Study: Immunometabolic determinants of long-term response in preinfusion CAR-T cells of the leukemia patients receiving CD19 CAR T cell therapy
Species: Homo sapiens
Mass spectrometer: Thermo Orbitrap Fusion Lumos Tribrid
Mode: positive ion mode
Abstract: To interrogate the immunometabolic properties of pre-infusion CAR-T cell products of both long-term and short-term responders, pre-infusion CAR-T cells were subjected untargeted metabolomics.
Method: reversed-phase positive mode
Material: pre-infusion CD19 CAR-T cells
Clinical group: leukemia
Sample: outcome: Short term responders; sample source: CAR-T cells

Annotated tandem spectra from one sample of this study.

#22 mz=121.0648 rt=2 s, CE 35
51.0229   6 <C4H3+ (loss of C4H6O)>,
65.0385   2,
77.0385   32 <C6H5+ (loss of C2H4O)>,
79.0541   6 <C6H7+ (loss of C2H2O)>,
84.9596   3,
91.0541   68 <C7H7+ (loss of CH2O)>,
93.0698   100 <C7H9+ (loss of CO)>,
95.0490   76 <C6H7O+ (loss of C2H2)>,
103.0542   2,
104.0576   4,
105.0447   24,
105.0698   5,
121.0648   27 <C8H9O+ (precursor)>
Assignment: Ion formula C8H9O+; adduct and structure open. Class: Benzene and substituted derivatives. Estimated probability 1.00.

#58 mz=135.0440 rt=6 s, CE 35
59.0676   4,
65.0385   3 <C5H5+ (loss of C3H2O2)>,
67.0541   2,
77.0385   12 <C6H5+ (loss of C2H2O2)>,
79.0541   40 <C6H7+ (loss of C2O2)>,
88.0578   2,
91.0541   26 <C7H7+ (loss of CO2)>,
93.0698   11,
95.0490   26,
97.0075   3,
105.0447   8,
105.0699   7,
107.0491   9 <C7H7O+ (loss of CO)>,
107.0603   3,
107.0855   31,
109.0647   4,
133.0284   4,
135.0440   100 <C8H7O2+ (precursor)>
Assignment: Ion formula C8H7O2+; adduct and structure open. Estimated probability 1.00.
Chance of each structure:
- 2-(hydroxymethyl)benzoic acid, O=C(O)c1ccccc1CO as [M+H-H2O]+ (0.12)
- Phthalide, O=C1OCc2ccccc21 as [M+H]+ (0.05)
- none of these (0.83)

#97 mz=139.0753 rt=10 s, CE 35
55.0541   39 <C4H7+ (loss of C4H4O2)>,
67.0541   22 <C5H7+ (loss of C3H4O2)>,
79.0541   33 <C6H7+ (loss of C2H4O2)>,
83.0490   29 <C5H7O+ (loss of C3H4O)>,
91.0541   34 <C7H7+ (loss of CH4O2)>,
93.0446   21,
93.0697   67 <C7H9+ (loss of CH2O2)>,
95.0490   53 <C6H7O+ (loss of C2H4O)>,
95.0854   34 <C7H11+ (loss of CO2)>,
97.0395   21,
97.0647   57 <C6H9O+ (loss of C2H2O)>,
111.0440   23 <C6H7O2+ (loss of C2H4)>,
111.0552   37,
111.0803   23 <C7H11O+ (loss of CO)>,
121.0284   23,
121.0648   35 <C8H9O+ (loss of H2O)>,
121.1011   26,
139.0753   100 <C8H11O2+ (precursor)>
Assignment: Likely formula C8H10O2 ([M+H]+, ion C8H11O2+). Estimated probability 0.92.

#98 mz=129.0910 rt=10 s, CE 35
55.0542   100 <C4H7+ (loss of C3H6O2)>,
56.0494   19,
58.0651   21,
59.0491   13 <C3H7O+ (loss of C4H6O)>,
69.0698   63 <C5H9+ (loss of C2H4O2)>,
71.0491   25 <C4H7O+ (loss of C3H6O)>,
72.0443   47,
73.0760   24,
83.0491   21 <C5H7O+ (loss of C2H6O)>,
83.0855   45 <C6H11+ (loss of CH2O2)>,
84.0444   19,
84.0682   16,
87.0917   16,
101.0710   26,
101.1073   45,
111.0440   13,
111.0804   42 <C7H11O+ (loss of H2O)>,
129.0910   27 <C7H13O2+ (precursor)>
Assignment: Likely formula C7H12O2 ([M+H]+, ion C7H13O2+). Estimated probability 0.95.

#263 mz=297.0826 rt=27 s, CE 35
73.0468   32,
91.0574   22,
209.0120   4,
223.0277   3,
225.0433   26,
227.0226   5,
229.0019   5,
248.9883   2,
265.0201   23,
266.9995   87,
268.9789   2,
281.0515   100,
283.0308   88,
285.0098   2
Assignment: Not annotated.

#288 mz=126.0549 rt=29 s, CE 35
53.0385   20 <C4H5+ (loss of C2H3NO2)>,
55.0177   4 <C3H3O+ (loss of C3H5NO)>,
55.0541   6 <C4H7+ (loss of C2HNO2)>,
56.0494   6 <C3H6N+ (loss of C3H2O2)>,
56.9647   7,
70.0650   7 <C4H8N+ (loss of C2O2)>,
80.0493   44 <C5H6N+ (loss of CH2O2)>,
81.0333   5 <C5H5O+ (loss of CH3NO)>,
82.0650   4 <C5H8N+ (loss of CO2)>,
84.0443   10 <C4H6NO+ (loss of C2H2O)>,
84.9596   18,
89.9398   4,
98.0599   18 <C5H8NO+ (loss of CO)>,
102.9702   3,
107.9503   8,
108.0443   72 <C6H6NO+ (loss of H2O)>,
109.0283   5 <C6H5O2+ (loss of NH3)>,
126.0549   100 <C6H8NO2+ (precursor)>
Assignment: Likely formula C6H7NO2 ([M+H]+, ion C6H8NO2+). Estimated probability 0.90.
Chance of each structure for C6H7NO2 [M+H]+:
- 4-Aminocatechol, Nc1ccc(O)c(O)c1 (0.13)
- 3-aminobenzene-1,2-diol, Nc1cccc(O)c1O (0.03)
- 4-aminobenzene-1,3-diol, Nc1ccc(O)cc1O (0.03)
- none of these (0.81)

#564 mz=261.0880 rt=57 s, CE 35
84.0808   1 <C5H10N+ (loss of C3H8NNaO4S)>,
100.0757   1 <C5H10NO+ (loss of C3H8NNaO3S)>,
112.0996   1,
128.0945   1,
131.1179   1 <C6H15N2O+ (loss of C2H3NaO3S)>,
143.1180   1 <C7H15N2O+ (loss of CH3NaO3S)>,
157.1337   7 <C8H17N2O+ (loss of HNaO3S)>,
164.9301   2,
174.0195   1 <C4H9NNaO3S+ (loss of C4H9NO)>,
186.9123   1,
202.8861   1,
261.0881   100 <C8H18N2NaO4S+ (precursor)>
Assignment: C8H18N2O4S, seen as [M+Na]+; assigned to 4-(2-Hydroxyethyl)-1-piperazineethanesulfonic acid, O=S(=O)(O)CCN1CCN(CCO)CC1. Estimated probability 0.95.
Chance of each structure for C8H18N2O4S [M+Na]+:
- 4-(2-Hydroxyethyl)-1-piperazineethanesulfonic acid, O=S(=O)(O)CCN1CCN(CCO)CC1 (0.95)
- none of these (0.05)

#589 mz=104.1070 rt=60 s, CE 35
58.0651   11 <C3H8N+ (loss of C2H6O)>,
59.0729   2,
60.0807   35 <C3H10N+ (loss of C2H4O)>,
104.1069   100 <C5H14NO+ (precursor)>
Assignment: Ion formula C5H14NO+; adduct and structure open. Class: Organonitrogen compounds. May be an in-source fragment. Estimated probability 1.00.

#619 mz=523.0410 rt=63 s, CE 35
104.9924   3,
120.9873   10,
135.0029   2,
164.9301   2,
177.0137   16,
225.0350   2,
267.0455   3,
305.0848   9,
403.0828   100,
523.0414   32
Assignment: Unknown.

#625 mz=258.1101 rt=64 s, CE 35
60.0807   6 <C3H10N+ (loss of C5H11O6P)>,
86.0963   14 <C5H12N+ (loss of C3H9O6P)>,
98.9842   2,
104.1069   100 <C5H14NO+ (loss of C3H7O5P)>,
124.9998   25 <C2H6O4P+ (loss of C6H15NO2)>,
164.9300   2,
184.0735   14 <C5H15NO4P+ (loss of C3H6O2)>,
223.0639   4,
225.0430   6,
258.1103   22 <C8H21NO6P+ (precursor)>
Assignment: Ion formula C8H21NO6P+; adduct and structure open. Class: Glycerophospholipids. Estimated probability 1.00.

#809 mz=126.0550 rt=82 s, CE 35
53.0385   14 <C4H5+ (loss of C2H3NO2)>,
55.0178   3 <C3H3O+ (loss of C3H5NO)>,
55.0542   5 <C4H7+ (loss of C2HNO2)>,
56.0494   5 <C3H6N+ (loss of C3H2O2)>,
56.9647   5,
70.0650   5 <C4H8N+ (loss of C2O2)>,
71.9292   3,
80.0494   36 <C5H6N+ (loss of CH2O2)>,
81.0333   5 <C5H5O+ (loss of CH3NO)>,
81.0446   2,
82.0497   3,
84.0443   7 <C4H6NO+ (loss of C2H2O)>,
84.9596   10,
96.0444   2,
98.0600   15 <C5H8NO+ (loss of CO)>,
107.9503   6,
108.0443   67 <C6H6NO+ (loss of H2O)>,
126.0550   100 <C6H8NO2+ (precursor)>
Assignment: Likely formula C6H7NO2 ([M+H]+, ion C6H8NO2+). Estimated probability 0.91.
Chance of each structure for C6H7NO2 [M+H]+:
- 4-Aminocatechol, Nc1ccc(O)c(O)c1 (0.13)
- 3-aminobenzene-1,2-diol, Nc1cccc(O)c1O (0.03)
- 4-aminobenzene-1,3-diol, Nc1ccc(O)cc1O (0.03)
- none of these (0.81)

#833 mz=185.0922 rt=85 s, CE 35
55.0542   45 <C4H7+ (loss of C4H6N2O3)>,
67.0542   18 <C5H7+ (loss of C3H6N2O3)>,
69.0698   42 <C5H9+ (loss of C3H4N2O3)>,
71.0603   17 <C3H7N2+ (loss of C5H6O3)>,
79.0542   17 <C6H7+ (loss of C2H6N2O3)>,
83.0855   17 <C6H11+ (loss of C2H2N2O3)>,
87.0440   100 <C4H7O2+ (loss of C4H6N2O)>,
97.0759   22 <C5H9N2+ (loss of C3H4O3)>,
97.1012   21 <C7H13+ (loss of CN2O3)>,
107.0604   18 <C6H7N2+ (loss of C2H6O3)>,
117.9798   21,
121.0760   22 <C7H9N2+ (loss of CH2O2 + H2O)>,
125.0710   94 <C6H9N2O+ (loss of C2H4O2)>,
143.0817   33 <C6H11N2O2+ (loss of C2H2O)>,
157.0973   51 <C7H13N2O2+ (loss of CO)>,
167.0817   20 <C8H11N2O2+ (loss of H2O)>,
174.9853   17,
185.0925   44 <C8H13N2O3+ (precursor)>
Assignment: Ion formula C8H13N2O3+; adduct and structure open. Estimated probability 0.95.
